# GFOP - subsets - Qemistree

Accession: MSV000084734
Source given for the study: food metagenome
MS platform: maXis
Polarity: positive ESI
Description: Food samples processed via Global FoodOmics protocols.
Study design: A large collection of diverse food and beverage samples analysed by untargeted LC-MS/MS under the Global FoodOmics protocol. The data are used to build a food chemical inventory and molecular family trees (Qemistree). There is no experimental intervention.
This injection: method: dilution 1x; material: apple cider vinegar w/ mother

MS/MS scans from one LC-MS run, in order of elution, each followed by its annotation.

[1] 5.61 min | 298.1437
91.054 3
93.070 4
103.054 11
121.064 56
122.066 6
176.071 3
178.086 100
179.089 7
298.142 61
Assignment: The ion is C18H20NO3+.
Fragment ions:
  298.142 = C18H20NO3+ precursor
  178.086 = C10H12NO2+
  121.064 = C8H9O+
  103.054 = C8H7+
  93.070 = C7H9+

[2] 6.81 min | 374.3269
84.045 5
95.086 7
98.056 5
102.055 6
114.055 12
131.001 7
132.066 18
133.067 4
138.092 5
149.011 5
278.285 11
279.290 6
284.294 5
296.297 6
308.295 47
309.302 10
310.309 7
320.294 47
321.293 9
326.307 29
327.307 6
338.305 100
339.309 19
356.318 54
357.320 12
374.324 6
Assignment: Likely formula C21H43NO4 ([M+H]+, ion C21H44NO4+).
Fragment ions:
  374.324 = C21H44NO4+ precursor
  356.318 = C21H42NO3+ (loss of H2O)
  338.305 = C21H40NO2+ (loss of 2 H2O)
  326.307 = C20H40NO2+ (loss of CH4O2)
  320.294 = C21H38NO+ (loss of 3 H2O)
  310.309 = C20H40NO+ (loss of CH2O2 + H2O)
  308.295 = C20H38NO+ (loss of CH6O3)
  284.294 = C18H38NO+ (loss of C3H6O3)
  278.285 = C19H36N+ (loss of C2H8O4)
  138.092 = C8H12NO+
  132.066 = C5H10NO3+
  114.055 = C5H8NO2+
  102.055 = C4H8NO2+
  95.086 = C7H11+
  84.045 = C4H6NO+

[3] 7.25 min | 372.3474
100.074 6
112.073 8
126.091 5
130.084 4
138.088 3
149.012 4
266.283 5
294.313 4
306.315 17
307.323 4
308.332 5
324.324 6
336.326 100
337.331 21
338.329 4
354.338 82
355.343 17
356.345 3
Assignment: Likely formula C22H45NO3 ([M+H]+, ion C22H46NO3+).
Fragment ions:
  354.338 = C22H44NO2+ (loss of H2O)
  336.326 = C22H42NO+ (loss of 2 H2O)
  324.324 = C21H42NO+ (loss of CH4O2)
  308.332 = C21H42N+ (loss of CH2O2 + H2O)
  306.315 = C21H40N+ (loss of CH6O3)
  266.283 = C18H36N+
  126.091 = C7H12NO+

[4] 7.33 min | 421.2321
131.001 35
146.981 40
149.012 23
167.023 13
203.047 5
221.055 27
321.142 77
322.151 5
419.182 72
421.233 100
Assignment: [M+Na]+ of C18H39O7P: Tri(butoxyethyl)phosphate, CCCCOCCOP(=O)(OCCOCCCC)OCCOCCCC. Likely class: Organic phosphoric acids and derivatives.
Fragment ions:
  421.233 = C18H39NaO7P+ precursor
  321.142 = C12H27NaO6P+
  221.055 = C6H15NaO5P+
  146.981 = C2H5NaO4P+
Candidates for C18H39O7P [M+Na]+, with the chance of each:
  0.91 Tri(butoxyethyl)phosphate, CCCCOCCOP(=O)(OCCOCCCC)OCCOCCCC
  0.09 other

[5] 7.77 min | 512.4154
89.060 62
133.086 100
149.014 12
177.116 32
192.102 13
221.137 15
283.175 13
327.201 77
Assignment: Likely formula C26H54O8 ([M+NH4]+, ion C26H58NO8+). Likely class: Organooxygen compounds.
Fragment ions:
  327.201 = C14H31O8+
  283.175 = C12H27O7+
  192.102 = C11H14NO2+
  133.086 = C6H13O3+
  89.060 = C4H9O2+
Candidates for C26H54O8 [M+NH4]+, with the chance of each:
  0.30 Dodecylheptaglycol, CCCCCCCCCCCCOCCOCCOCCOCCOCCOCCOCCO
  0.05 CCCCCCCCCCC(C)OCCOCCOCCOCCOCCOCCOCCO (in silico)
  0.65 other

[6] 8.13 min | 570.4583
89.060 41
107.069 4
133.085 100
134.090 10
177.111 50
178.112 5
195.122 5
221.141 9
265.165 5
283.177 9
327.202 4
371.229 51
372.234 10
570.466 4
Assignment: Likely formula C29H60O9 ([M+NH4]+, ion C29H64NO9+). Likely class: Organooxygen compounds.
Fragment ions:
  371.229 = C16H35O9+
  327.202 = C14H31O8+
  265.165 = C12H25O6+
  195.122 = C8H19O5+
  177.111 = C8H17O4+
  133.085 = C6H13O3+
  89.060 = C4H9O2+
Candidates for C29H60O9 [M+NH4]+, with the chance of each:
  0.26 CCCCCCCCCCCC(C)OCCOCCOCCOCCOCCOCCOCCOCCO
  0.14 CCCCCCCCCCCCCOCCOCCOCCOCCOCCOCCOCCOCCO
  0.04 CCCCCCCCCCC(CC)OCCOCCOCCOCCOCCOCCOCCOCCO (in silico)
  0.03 CCCCCCC(CCCCCC)OCCOCCOCCOCCOCCOCCOCCOCCO (in silico)
  0.53 other

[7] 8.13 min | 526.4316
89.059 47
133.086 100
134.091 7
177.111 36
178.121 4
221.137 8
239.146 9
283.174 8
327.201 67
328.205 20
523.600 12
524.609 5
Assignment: Likely formula C27H56O8 ([M+NH4]+, ion C27H60NO8+). Likely class: Organooxygen compounds.
Fragment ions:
  327.201 = C14H31O8+
  283.174 = C12H27O7+
Candidates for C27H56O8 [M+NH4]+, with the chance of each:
  0.19 CCCCCCCCCCCCCOCCOCCOCCOCCOCCOCCOCCO
  0.10 CCCCCCCCCCCC(C)OCCOCCOCCOCCOCCOCCOCCO (in silico)
  0.71 other

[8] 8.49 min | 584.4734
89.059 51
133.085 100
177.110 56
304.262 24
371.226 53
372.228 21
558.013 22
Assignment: The ion is C30H66NO9+. Likely class: Organooxygen compounds.
Fragment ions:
  371.226 = C16H35O9+
  304.262 = C20H34NO+
  133.085 = C6H13O3+
  89.059 = C4H9O2+

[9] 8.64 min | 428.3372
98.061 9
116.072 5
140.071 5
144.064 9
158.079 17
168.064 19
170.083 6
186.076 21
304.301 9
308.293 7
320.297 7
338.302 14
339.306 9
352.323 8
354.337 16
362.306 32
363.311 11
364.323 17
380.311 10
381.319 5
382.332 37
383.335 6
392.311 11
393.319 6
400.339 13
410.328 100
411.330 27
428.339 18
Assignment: The ion is C24H46NO5+.
Fragment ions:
  428.339 = C24H46NO5+ precursor
  410.328 = C24H44NO4+ (loss of H2O)
  382.332 = C23H44NO3+ (loss of CH2O2)
  364.323 = C23H42NO2+ (loss of CH2O2 + H2O)
  362.306 = C23H40NO2+ (loss of CH6O3)
  354.337 = C22H44NO2+ (loss of C2H2O3)
  320.297 = C21H38NO+
  308.293 = C20H38NO+
  304.301 = C21H38N+
  186.076 = C8H12NO4+
  140.071 = C7H10NO2+
  98.061 = C5H8NO+

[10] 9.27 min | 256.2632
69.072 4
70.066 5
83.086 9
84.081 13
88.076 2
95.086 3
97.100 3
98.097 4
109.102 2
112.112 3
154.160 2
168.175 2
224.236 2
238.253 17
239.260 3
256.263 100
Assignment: The ion is C16H34NO+. May be an in-source fragment.
Fragment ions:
  256.263 = C16H34NO+ precursor
  238.253 = C16H32N+ (loss of H2O)
  224.236 = C15H30N+ (loss of CH4O)
  168.175 = C11H22N+ (loss of C5H12O)
  154.160 = C10H20N+
  112.112 = C7H14N+
  109.102 = C8H13+
  98.097 = C6H12N+
  97.100 = C7H13+
  95.086 = C7H11+
  88.076 = C4H10NO+
  84.081 = C5H10N+
  83.086 = C6H11+
  70.066 = C4H8N+
